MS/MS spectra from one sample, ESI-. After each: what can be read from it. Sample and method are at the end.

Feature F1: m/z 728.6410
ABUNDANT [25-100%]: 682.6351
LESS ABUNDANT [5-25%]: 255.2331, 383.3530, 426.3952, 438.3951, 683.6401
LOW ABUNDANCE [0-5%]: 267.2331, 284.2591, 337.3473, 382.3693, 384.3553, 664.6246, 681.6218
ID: Composition C43H86NO7-; not identified further. Confidence 0.98. RT 7.0 min. Collision energy 30.
Peak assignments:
255.2331 C16H31O2-
382.3693 C24H48NO2-
383.3530 C24H47O3-
426.3952 C26H52NO3-
438.3951 C27H52NO3-
682.6351 C42H84NO5- (loss of CH2O2)

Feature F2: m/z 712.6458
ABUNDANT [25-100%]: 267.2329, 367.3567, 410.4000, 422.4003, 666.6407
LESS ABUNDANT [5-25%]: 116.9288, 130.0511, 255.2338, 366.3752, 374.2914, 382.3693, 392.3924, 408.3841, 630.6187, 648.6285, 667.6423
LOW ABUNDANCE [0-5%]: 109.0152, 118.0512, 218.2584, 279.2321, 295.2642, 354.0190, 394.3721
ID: Composition C43H86NO6-; not identified further. Confidence 1.00. RT 6.9 min. Collision energy 30.
Peak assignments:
118.0512 C4H8NO3-
130.0511 C5H8NO3-
255.2338 C16H31O2-
267.2329 C17H31O2-
279.2321 C18H31O2-
366.3752 C24H48NO-
374.2914 C20H40NO5-
382.3693 C24H48NO2-
408.3841 C26H50NO2-
410.4000 C26H52NO2-
422.4003 C27H52NO2-
630.6187 C42H80NO2- (loss of CH6O4)
648.6285 C42H82NO3- (loss of CH2O2 + H2O)
666.6407 C42H84NO4- (loss of CH2O2)

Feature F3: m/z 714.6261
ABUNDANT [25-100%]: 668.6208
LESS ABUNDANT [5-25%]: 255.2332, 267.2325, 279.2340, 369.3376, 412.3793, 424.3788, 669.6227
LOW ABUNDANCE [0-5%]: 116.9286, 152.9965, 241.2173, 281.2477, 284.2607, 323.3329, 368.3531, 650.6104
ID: Composition C42H84NO7-; not identified further. Confidence 1.00. RT 7.0 min. Collision energy 30.
Peak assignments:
255.2332 C16H31O2-
267.2325 C17H31O2-
281.2477 C18H33O2-
368.3531 C23H46NO2-
369.3376 C23H45O3-
412.3793 C25H50NO3-
424.3788 C26H50NO3-
668.6208 C41H82NO5- (loss of CH2O2)

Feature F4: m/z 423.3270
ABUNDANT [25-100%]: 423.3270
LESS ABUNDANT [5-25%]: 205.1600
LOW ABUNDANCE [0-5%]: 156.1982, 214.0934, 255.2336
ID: Ion C29H43O2-, likely [M-H]- of C29H44O2; structure open. Class: Benzene and substituted derivatives. Confidence 0.92. RT 7.0 min. Collision energy 30.
Peak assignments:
205.1600 C14H21O-
255.2336 C16H31O2-
423.3270 C29H43O2- (precursor)
Possible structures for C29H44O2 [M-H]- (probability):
CC(C)(C)c1cc(Cc2cc(C(C)(C)C)cc(C(C)(C)C)c2O)c(O)c(C(C)(C)C)c1: 0.10
Antioxidant 702, CC(C)(C)c1cc(Cc2cc(C(C)(C)C)c(O)c(C(C)(C)C)c2)cc(C(C)(C)C)c1O: 0.05
CC(C)(C)CC(C)(C)c1ccc(O)c(Cc2cc(C(C)(C)CC(C)(C)C)ccc2O)c1: 0.04
other: 0.81

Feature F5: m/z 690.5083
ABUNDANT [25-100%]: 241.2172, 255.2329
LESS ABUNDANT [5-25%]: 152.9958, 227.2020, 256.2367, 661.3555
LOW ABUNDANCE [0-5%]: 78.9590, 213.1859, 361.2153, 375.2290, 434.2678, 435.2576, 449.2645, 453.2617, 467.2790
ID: Composition C37H73NO8P-; not identified further. Class: Glycerophospholipids. Confidence 1.00. RT 7.3 min. Collision energy 30.
Peak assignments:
152.9958 C3H6O5P-
227.2020 C14H27O2-
241.2172 C15H29O2-
255.2329 C16H31O2-

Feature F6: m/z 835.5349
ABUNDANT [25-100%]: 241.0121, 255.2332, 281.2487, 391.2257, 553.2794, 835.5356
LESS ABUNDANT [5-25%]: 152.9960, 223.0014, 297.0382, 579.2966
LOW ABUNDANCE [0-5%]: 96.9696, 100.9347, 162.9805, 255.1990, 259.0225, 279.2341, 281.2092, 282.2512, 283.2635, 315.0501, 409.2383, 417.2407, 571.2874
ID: Head-group and chain ions give phosphatidylinositol: PI 16:0_18:1, C43H81O13P, [M-H]-. Double-bond positions are not determined. RT 7.3 min. Collision energy 30.
Peak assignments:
96.9696 H2O4P-
152.9960 C3H6O5P-
223.0014 C6H8O7P-
241.0121 C6H10O8P-
255.2332 C16H31O2-
259.0225 C6H12O9P-
281.2487 C18H33O2-
283.2635 C18H35O2-
297.0382 C9H14O9P-
315.0501 C16H11O7-
391.2257 C19H36O6P-
417.2407 C21H38O6P-
553.2794 C25H46O11P-
571.2874 C25H48O12P-
835.5356 C43H80O13P- (precursor)

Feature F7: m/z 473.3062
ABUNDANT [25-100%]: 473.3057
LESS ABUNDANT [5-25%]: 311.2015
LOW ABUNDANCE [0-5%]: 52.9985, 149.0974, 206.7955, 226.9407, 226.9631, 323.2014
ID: Composition C32H41O3-; not identified further. Class: Benzene and substituted derivatives. Confidence 0.98. RT 7.1 min. Collision energy 30.
Peak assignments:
149.0974 C10H13O-
311.2015 C21H27O2-
323.2014 C22H27O2-
473.3057 C32H41O3- (precursor)

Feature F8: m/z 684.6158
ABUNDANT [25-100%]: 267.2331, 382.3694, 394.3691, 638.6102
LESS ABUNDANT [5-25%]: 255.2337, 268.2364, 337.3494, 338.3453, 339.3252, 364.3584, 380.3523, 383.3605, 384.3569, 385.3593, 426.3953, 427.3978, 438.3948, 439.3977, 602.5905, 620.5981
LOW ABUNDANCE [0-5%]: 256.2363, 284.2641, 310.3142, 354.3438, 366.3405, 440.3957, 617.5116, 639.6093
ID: Composition C41H82NO6-; not identified further. Confidence 1.00. RT 6.9 min. Collision energy 30.
Peak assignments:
255.2337 C16H31O2-
267.2331 C17H31O2-
364.3584 C24H46NO-
382.3694 C24H48NO2-
394.3691 C25H48NO2-
426.3953 C26H52NO3-
438.3948 C27H52NO3-
620.5981 C40H78NO3- (loss of CH2O2 + H2O)
638.6102 C40H80NO4- (loss of CH2O2)

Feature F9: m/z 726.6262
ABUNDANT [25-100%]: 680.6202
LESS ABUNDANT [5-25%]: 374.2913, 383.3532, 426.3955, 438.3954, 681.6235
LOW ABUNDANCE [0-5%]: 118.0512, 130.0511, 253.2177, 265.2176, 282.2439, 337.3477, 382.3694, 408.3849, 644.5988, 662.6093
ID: Composition C43H84NO7-; not identified further. Confidence 1.00. RT 7.0 min. Collision energy 30.
Peak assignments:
265.2176 C17H29O2-
374.2913 C20H40NO5-
382.3694 C24H48NO2-
383.3532 C24H47O3-
426.3955 C26H52NO3-
438.3954 C27H52NO3-
680.6202 C42H82NO5- (loss of CH2O2)

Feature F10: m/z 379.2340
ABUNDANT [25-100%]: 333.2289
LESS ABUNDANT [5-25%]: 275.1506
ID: Composition C18H35O8-; not identified further. Confidence 0.98. RT 7.0 min. Collision energy 30.
Peak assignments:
275.1506 C13H23O6-
333.2289 C17H33O6- (loss of CH2O2)

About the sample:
Species: Lacticaseibacillus casei
Instrument: Thermo Orbitrap Exploris 120
Study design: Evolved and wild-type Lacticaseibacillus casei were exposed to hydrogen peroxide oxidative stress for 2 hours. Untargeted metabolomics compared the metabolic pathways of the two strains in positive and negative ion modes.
This injection: time: 2 hours; genotype: evolved strain; material: bacterial cells; method: negative ion mode, reversed phase; treatment: hydrogen peroxide oxidative stress; medium: MRS; dose: 1.5 mM
Data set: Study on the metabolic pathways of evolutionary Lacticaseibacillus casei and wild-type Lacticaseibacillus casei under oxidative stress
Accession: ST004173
